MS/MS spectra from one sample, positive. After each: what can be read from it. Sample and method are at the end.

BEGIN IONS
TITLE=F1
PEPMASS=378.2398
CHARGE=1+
57.0581 126
70.0653 92 C4H8N+
72.0797 297 C4H10N+
86.0961 999 C5H12N+
120.0800 70 C8H10N+
138.0884 83
166.0867 83 C9H12NO2+
168.1017 69 C9H14NO2+
185.1625 849
185.2356 45
213.1596 310 C11H21N2O2+
218.0504 38
233.1687 94
347.0667 166
END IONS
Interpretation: C20H32N3O4+; most likely C20H31N3O4 as [M+H]+. No structure assigned. Confidence 0.96. It comes off at 3.3 min.
Candidates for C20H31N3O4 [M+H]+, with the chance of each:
- Ile-Val-Phe, CCC(C)C(N)C(=O)NC(C(=O)NC(Cc1ccccc1)C(=O)O)C(C)C: 0.44
- Leu-Val-Phe, CC(C)CC(N)C(=O)NC(C(=O)NC(Cc1ccccc1)C(=O)O)C(C)C: 0.04
- Val-Ile-Phe, CCC(C)C(NC(=O)C(N)C(C)C)C(=O)NC(Cc1ccccc1)C(=O)O: 0.03
- other: 0.49

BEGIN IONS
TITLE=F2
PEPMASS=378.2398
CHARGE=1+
43.0169 81 C2H3O+
69.0686 56 C5H9+
72.0800 540 C4H10N+
84.9583 96
86.0959 999 C5H12N+
93.0692 133 C7H9+
120.0806 310 C8H10N+
227.0315 60
247.0835 66
289.0711 37
332.0506 43
END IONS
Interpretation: C20H32N3O4+; most likely C20H31N3O4 as [M+H]+. No structure assigned. Confidence 0.97. It comes off at 3.3 min.
Candidates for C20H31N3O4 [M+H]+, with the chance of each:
- Ile-Val-Phe, CCC(C)C(N)C(=O)NC(C(=O)NC(Cc1ccccc1)C(=O)O)C(C)C: 0.25
- other: 0.75

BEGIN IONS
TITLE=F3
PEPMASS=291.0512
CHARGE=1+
43.0169 357 C2H3O+
91.0164 309
93.0325 419 C6H5O+
115.0530 285 C9H7+
127.0531 374 C10H7+
137.0227 519 C7H5O3+
145.0258 149
155.0485 222 C11H7O+
161.0222 153 C9H5O3+
174.0312 260 C10H6O3+•
189.0179 229
201.0545 368 C12H9O3+
203.0342 173 C11H7O4+
229.0495 999 C13H9O4+
END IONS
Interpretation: Ion formula C14H11O7+; adduct and structure open. Confidence 0.95. It comes off at 3.3 min.

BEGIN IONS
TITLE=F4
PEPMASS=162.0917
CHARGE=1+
41.0378 548 C3H5+
43.0165 369
51.0236 98 C4H3+
53.0378 999 C4H5+
63.0226 235 C5H3+
65.0379 687 C5H5+
77.0383 288 C6H5+
78.0457 179 C6H6+•
89.0389 213 C7H5+
91.0530 208 C7H7+
106.0653 231 C7H8N+
115.0551 140
118.0630 146
120.0809 129 C8H10N+
END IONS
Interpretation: Ion formula C10H12NO+; adduct and structure open. Confidence 0.98. It comes off at 3.4 min.

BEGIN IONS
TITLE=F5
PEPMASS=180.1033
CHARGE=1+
41.0381 219 C3H5+
43.0532 287 C3H7+
67.0536 155 C5H7+
69.0332 540 C4H5O+
71.0483 227 C4H7O+
95.0490 122 C6H7O+
110.0590 214 C6H8NO+
112.0756 595 C6H10NO+
119.0720 103 C8H9N+•
120.0804 529 C8H10N+
134.0958 133 C9H12N+
138.0907 315 C8H12NO+
144.0796 130 C10H10N+
162.0908 999 C10H12NO+
END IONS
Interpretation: C10H14NO2+; most likely C10H13NO2 as [M+H]+. No structure assigned. Confidence 0.91. It comes off at 3.4 min.

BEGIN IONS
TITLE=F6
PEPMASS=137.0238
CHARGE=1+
53.0010 115 C3HO+
53.0384 999 C4H5+
55.0176 290 C3H3O+
81.0323 90 C5H5O+
END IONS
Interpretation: Ion formula C7H5O3+; adduct and structure open. Confidence 1.00. It comes off at 3.4 min.

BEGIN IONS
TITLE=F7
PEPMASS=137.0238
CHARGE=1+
51.0225 126 C4H3+
53.0384 999 C4H5+
55.0173 315 C3H3O+
66.0098 30
67.9358 140
68.9970 66 C3HO2+
81.0323 89 C5H5O+
END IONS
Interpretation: Ion formula C7H5O3+; adduct and structure open. Confidence 1.00. It comes off at 3.4 min.

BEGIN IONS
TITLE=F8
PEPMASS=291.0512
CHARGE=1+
68.9965 576 C3HO2+
91.0532 308 C7H7+
98.0588 343
105.0334 568 C7H5O+
127.0541 324 C10H7+
133.0277 483 C8H5O2+
137.0241 552
147.0423 746
161.0228 611 C9H5O3+
175.0390 338 C10H7O3+
187.0374 999 C11H7O3+
189.0181 436
203.0331 290 C11H7O4+
231.0308 380
END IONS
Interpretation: C14H11O7+; most likely C14H10O7 as [M+H]+. No structure assigned. Confidence 0.97. It comes off at 3.5 min.
Candidates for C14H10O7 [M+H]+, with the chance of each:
- Citromycetin, Cc1cc(=O)c2c(o1)-c1c(cc(O)c(O)c1C(=O)O)OC2: 0.06
- O=C(O)CC1Oc2c(occc2=O)-c2c1ccc(O)c2O: 0.04
- other: 0.90

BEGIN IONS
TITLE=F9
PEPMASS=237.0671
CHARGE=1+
77.0382 253 C6H5+
78.0345 118 C5H4N+
127.0538 507 C10H7+
128.0486 241 C9H6N+
140.0490 150 C10H6N+
154.0648 999 C11H8N+
164.0493 191
165.0454 105
169.0757 128
179.0603 76 C12H7N2+
181.0759 381 C12H9N2+
182.0598 190 C12H8NO+
191.0609 193 C13H7N2+
237.0662 181 precursor
END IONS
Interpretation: Ion formula C14H9N2O2+; adduct and structure open. Confidence 1.00. It comes off at 3.5 min.

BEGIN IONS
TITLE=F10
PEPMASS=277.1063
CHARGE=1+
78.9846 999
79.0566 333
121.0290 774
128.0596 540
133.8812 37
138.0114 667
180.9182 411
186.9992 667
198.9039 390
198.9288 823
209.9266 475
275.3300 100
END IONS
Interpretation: Unassigned. It comes off at 3.6 min.

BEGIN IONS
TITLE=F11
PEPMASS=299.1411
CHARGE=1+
85.0285 79 C4H5O2+
103.0384 91 C4H7O3+
107.0839 51
131.0844 34
135.0803 54 C9H11O+
167.0596 66 C11H7N2+
169.0756 41 C11H9N2+
194.1183 38
211.0899 36
223.0866 201 C14H11N2O+
239.8781 52
249.1027 249 C16H13N2O+
267.1126 999 C16H15N2O2+
END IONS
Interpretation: C17H19N2O3+; most likely C17H18N2O3 as [M+H]+. No structure assigned. Confidence 0.95. It comes off at 3.6 min.

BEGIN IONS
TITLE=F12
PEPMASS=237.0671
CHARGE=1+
55.9338 270
77.0382 258 C6H5+
89.0375 232 C7H5+
102.0329 115 C7H4N+
127.0532 507 C10H7+
128.0493 147 C9H6N+
132.9038 217
153.0575 125 C11H7N+•
154.0647 999 C11H8N+
170.0248 164
181.0761 527 C12H9N2+
182.0606 389
209.0711 125 C13H9N2O+
237.0653 115 precursor
END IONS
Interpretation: Ion formula C14H9N2O2+; adduct and structure open. Confidence 1.00. It comes off at 3.6 min.

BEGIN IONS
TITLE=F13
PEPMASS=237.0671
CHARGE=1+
76.0313 181 C6H4+•
77.0388 277 C6H5+
91.0528 411
94.0272 225
127.0535 518 C10H7+
128.0478 327
130.0656 249
132.9033 394
154.0646 999 C11H8N+
169.0753 314
182.0602 963 C12H8NO+
191.0611 440
208.0588 221
237.0654 225 precursor
END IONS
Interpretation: C14H9N2O2+; most likely C14H8N2O2 as [M+H]+. No structure assigned. Confidence 0.92. It comes off at 3.6 min.
Candidates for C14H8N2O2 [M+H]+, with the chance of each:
- Quinolactacide, O=C1c2c([nH]c3ccccc3c2=O)-c2cccn21: 0.48
- 1-hydroxy-9-oxo-10H-acridine-4-carbonitrile, N#Cc1ccc(O)c2c(=O)c3ccccc3[nH]c12: 0.03
- other: 0.49

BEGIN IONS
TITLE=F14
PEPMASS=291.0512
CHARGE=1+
43.0169 999 C2H3O+
67.0170 397 C4H3O+
91.0166 294
109.0271 164 C6H5O2+
127.0529 199 C10H7+
133.0278 332 C8H5O2+
137.0230 260 C7H5O3+
161.0220 247 C9H5O3+
175.0406 401
181.0131 217 C8H5O5+
189.0184 417
198.9288 266
229.0481 692 C13H9O4+
231.0273 228 C12H7O5+
END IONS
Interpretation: C14H11O7+; most likely C14H10O7 as [M+H]+. No structure assigned. Confidence 0.95. It comes off at 3.7 min.

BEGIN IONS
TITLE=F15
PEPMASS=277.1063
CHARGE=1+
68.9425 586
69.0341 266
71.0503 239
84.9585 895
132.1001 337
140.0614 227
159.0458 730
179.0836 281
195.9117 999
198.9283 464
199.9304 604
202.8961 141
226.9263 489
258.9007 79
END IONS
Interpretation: Unassigned. It comes off at 3.7 min.

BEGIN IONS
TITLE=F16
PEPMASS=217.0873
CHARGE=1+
41.0383 85 C3H5+
43.0177 311 C2H3O+
51.0219 91 C4H3+
63.0229 205 C5H3+
77.0384 125 C6H5+
91.0531 732 C7H7+
102.0468 134 C8H6+•
115.0545 555 C9H7+
127.0532 711 C10H7+
128.0616 999 C10H8+•
129.0702 93 C10H9+
142.0767 108 C11H10+•
156.0571 74
180.9197 161
END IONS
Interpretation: Ion formula C13H13O3+; adduct and structure open. Confidence 1.00. It comes off at 3.8 min.

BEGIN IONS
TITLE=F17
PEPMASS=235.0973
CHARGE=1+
43.0168 540 C2H3O+
81.0701 703 C6H9+
125.0231 847 C6H5O3+
143.0852 999 C11H11+
147.0794 264 C10H11O+
149.0233 282 C8H5O3+
165.0551 360 C9H9O3+
171.0808 543 C12H11O+
179.1065 268 C11H15O2+
191.0714 411
193.0832 324
205.0872 725
217.0617 319
217.0868 919
END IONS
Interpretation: C13H15O4+; most likely C13H14O4 as [M+H]+. No structure assigned. Confidence 0.91. It comes off at 3.8 min.

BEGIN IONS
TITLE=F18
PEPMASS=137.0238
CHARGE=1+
53.0384 999 C4H5+
55.0173 153 C3H3O+
56.9645 116
60.9567 106
67.9337 207
81.0330 402 C5H5O+
91.0532 105
END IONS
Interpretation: Ion formula C7H5O3+; adduct and structure open. Confidence 1.00. It comes off at 3.8 min.
Candidates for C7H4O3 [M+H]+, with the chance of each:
- 2,5-dihydroxybicyclo[4.1.0]hepta-1,3,5-trien-7-one, O=c1c2c(O)ccc(O)c12: 0.07
- furo[2,3-b]pyran-6-one, O=c1ccc2ccoc2o1: 0.05
- O=c1ccoc2ccoc12 (in silico): 0.04
- furo[3,4-b]pyran-4-one, O=c1ccoc2cocc12: 0.03
- other: 0.81

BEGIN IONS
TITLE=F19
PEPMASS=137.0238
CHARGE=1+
53.0381 999 C4H5+
55.0173 56 C3H3O+
55.9336 133
68.9978 78 C3HO2+
72.9361 125
89.0366 186
END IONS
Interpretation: Ion formula C7H5O3+; adduct and structure open. Confidence 1.00. It comes off at 3.8 min.
Candidates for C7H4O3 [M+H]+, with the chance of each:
- 2,5-dihydroxybicyclo[4.1.0]hepta-1,3,5-trien-7-one, O=c1c2c(O)ccc(O)c12: 0.07
- furo[2,3-b]pyran-6-one, O=c1ccc2ccoc2o1: 0.05
- O=c1ccoc2ccoc12 (in silico): 0.04
- furo[3,4-b]pyran-4-one, O=c1ccoc2cocc12: 0.03
- other: 0.81

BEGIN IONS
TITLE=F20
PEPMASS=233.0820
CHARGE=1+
43.0168 182 C2H3O+
151.0383 43 C8H7O3+
190.0609 132 C11H10O3+•
191.0706 999 C11H11O3+
233.0807 270 precursor
END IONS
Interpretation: C13H13O4+; most likely C13H12O4 as [M+H]+. No structure assigned. Likely class: Benzopyrans. Confidence 0.97. It comes off at 3.8 min.
Candidates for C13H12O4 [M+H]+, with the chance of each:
- Aloesone, CC(=O)Cc1cc(=O)c2c(C)cc(O)cc2o1: 0.22
- 2-acetonyl-5-hydroxy-7-methyl chromone, CC(=O)Cc1cc(=O)c2c(O)cc(C)cc2o1: 0.06
- other: 0.72

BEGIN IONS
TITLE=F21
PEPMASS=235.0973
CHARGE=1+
55.0172 523 C3H3O+
57.0324 718 C3H5O+
81.0330 425 C5H5O+
81.0695 485 C6H9+
91.0538 615 C7H7+
109.0278 682 C6H5O2+
115.0536 433 C9H7+
119.0844 582 C9H11+
127.0384 474 C6H7O3+
131.0848 899 C10H11+
143.0845 999 C11H11+
147.0801 634 C10H11O+
163.0751 626 C10H11O2+
199.0741 408 C13H11O2+
END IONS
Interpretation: Ion formula C13H15O4+; adduct and structure open. Confidence 1.00. It comes off at 3.8 min.

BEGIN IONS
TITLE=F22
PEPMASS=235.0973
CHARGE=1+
41.0382 159 C3H5+
55.0171 404 C3H3O+
65.0390 122 C5H5+
77.0380 999 C6H5+
79.0536 260 C6H7+
91.0533 376 C7H7+
93.0689 355 C7H9+
102.0452 192 C8H6+•
103.0536 230 C8H7+
105.0333 121 C7H5O+
105.0691 572 C8H9+
107.0480 134 C7H7O+
115.0525 377
128.0621 241 C10H8+•
END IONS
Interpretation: Ion formula C13H15O4+; adduct and structure open. Confidence 1.00. It comes off at 3.8 min.

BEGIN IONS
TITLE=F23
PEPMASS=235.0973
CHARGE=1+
43.0168 659 C2H3O+
53.0384 357 C4H5+
55.0174 728 C3H3O+
81.0330 494 C5H5O+
91.0532 469 C7H7+
93.0691 483 C7H9+
105.0691 670 C8H9+
109.0275 999 C6H5O2+
109.0635 399 C7H9O+
119.0841 378 C9H11+
121.1009 410 C9H13+
129.0701 344 C10H9+
131.0849 459 C10H11+
143.0842 415 C11H11+
END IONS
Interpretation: Ion formula C13H15O4+; adduct and structure open. Confidence 1.00. It comes off at 3.8 min.

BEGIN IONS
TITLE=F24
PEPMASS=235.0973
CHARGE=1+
41.0377 176 C3H5+
43.0168 234 C2H3O+
53.0374 169 C4H5+
55.0173 528 C3H3O+
77.0382 384 C6H5+
79.0537 290 C6H7+
91.0534 999 C7H7+
93.0691 197 C7H9+
103.0544 169 C8H7+
105.0696 185 C8H9+
115.0527 154
119.0854 176 C9H11+
127.0528 126 C10H7+
128.0618 323 C10H8+•
END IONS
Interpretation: C13H15O4+; most likely C13H14O4 as [M+H]+. No structure assigned. Confidence 0.92. It comes off at 3.8 min.
Candidates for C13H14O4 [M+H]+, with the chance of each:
- O=C(CO)C1=COC=C(CC2=CC=CCC2)O1: 0.10
- other: 0.90

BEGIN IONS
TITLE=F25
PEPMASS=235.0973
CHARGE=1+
53.0388 358 C4H5+
55.0175 755 C3H3O+
79.0538 480 C6H7+
93.0690 931 C7H9+
105.0691 384 C8H9+
117.0695 647 C9H9+
119.0860 376 C9H11+
121.1012 999 C9H13+
128.0625 555 C10H8+•
131.0849 567 C10H11+
133.0630 567
143.0848 355 C11H11+
145.1005 366 C11H13+
161.0959 362 C11H13O+
END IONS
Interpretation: Ion formula C13H15O4+; adduct and structure open. Confidence 1.00. It comes off at 3.9 min.

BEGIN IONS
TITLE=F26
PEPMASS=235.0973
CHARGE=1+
43.0167 600 C2H3O+
53.0378 308 C4H5+
55.0174 999 C3H3O+
65.0383 175 C5H5+
68.9970 127 C3HO2+
79.0540 288 C6H7+
81.0324 299 C5H5O+
91.0541 885 C7H7+
103.0526 177
105.0702 361 C8H9+
115.0526 301
116.0625 181 C9H8+•
128.0620 410 C10H8+•
130.9784 98
END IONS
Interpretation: Ion formula C13H15O4+; adduct and structure open. Confidence 1.00. It comes off at 3.9 min.

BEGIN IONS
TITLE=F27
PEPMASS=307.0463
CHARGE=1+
95.0122 260 C5H3O2+
137.0228 303 C7H5O3+
159.0453 223
163.0386 365 C9H7O3+
167.0682 208
173.0217 299
191.0339 194 C10H7O4+
201.0166 250
205.0094 181
215.0350 305
229.0112 339
243.0289 999 C13H7O5+
247.0230 235 C12H7O6+
271.0232 382
END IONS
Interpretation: C14H11O8+; most likely C14H10O8 as [M+H]+. No structure assigned. Confidence 0.91. It comes off at 3.9 min.
Candidates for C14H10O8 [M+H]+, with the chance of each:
- CC(=O)C=C(O)c1coc2cc(O)c(O)c(C(=O)O)c2c1=O: 0.17
- other: 0.83

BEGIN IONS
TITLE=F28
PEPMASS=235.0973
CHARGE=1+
107.0477 191 C7H7O+
109.0277 302 C6H5O2+
115.0378 169 C5H7O3+
121.1011 300 C9H13+
129.0691 170 C10H9+
131.0851 325 C10H11+
143.0843 285 C11H11+
145.1004 197 C11H13+
163.0754 182 C10H11O2+
167.0694 216 C9H11O3+
187.0748 163 C12H11O2+
207.1022 287
217.0864 320 C13H13O3+
235.0955 999 precursor
END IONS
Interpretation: C13H15O4+; most likely C13H14O4 as [M+H]+. No structure assigned. Confidence 0.86. It comes off at 3.9 min.
Candidates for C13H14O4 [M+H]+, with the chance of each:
- CC1OC(=O)C2=C1OC1C=CCC(C)(C1)C2=O: 0.13
- other: 0.87

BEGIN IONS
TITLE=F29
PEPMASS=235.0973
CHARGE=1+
55.0175 999 C3H3O+
81.0328 536 C5H5O+
88.0208 279
93.0691 724 C7H9+
105.0687 342 C8H9+
109.0274 632 C6H5O2+
109.0626 531
111.0810 325 C7H11O+
117.0691 519 C9H9+
121.0633 348 C8H9O+
121.1009 395 C9H13+
131.0852 352 C10H11+
143.0844 385 C11H11+
147.0800 421 C10H11O+
END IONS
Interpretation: Ion formula C13H15O4+; adduct and structure open. Confidence 0.99. It comes off at 3.9 min.

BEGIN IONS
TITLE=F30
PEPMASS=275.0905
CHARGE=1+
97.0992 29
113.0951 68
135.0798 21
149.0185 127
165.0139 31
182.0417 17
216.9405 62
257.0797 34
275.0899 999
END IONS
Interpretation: Unknown. It comes off at 3.9 min.

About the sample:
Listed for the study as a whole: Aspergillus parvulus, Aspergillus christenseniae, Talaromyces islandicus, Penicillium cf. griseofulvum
MS platform: 6545 Q-TOF LC/MS
Study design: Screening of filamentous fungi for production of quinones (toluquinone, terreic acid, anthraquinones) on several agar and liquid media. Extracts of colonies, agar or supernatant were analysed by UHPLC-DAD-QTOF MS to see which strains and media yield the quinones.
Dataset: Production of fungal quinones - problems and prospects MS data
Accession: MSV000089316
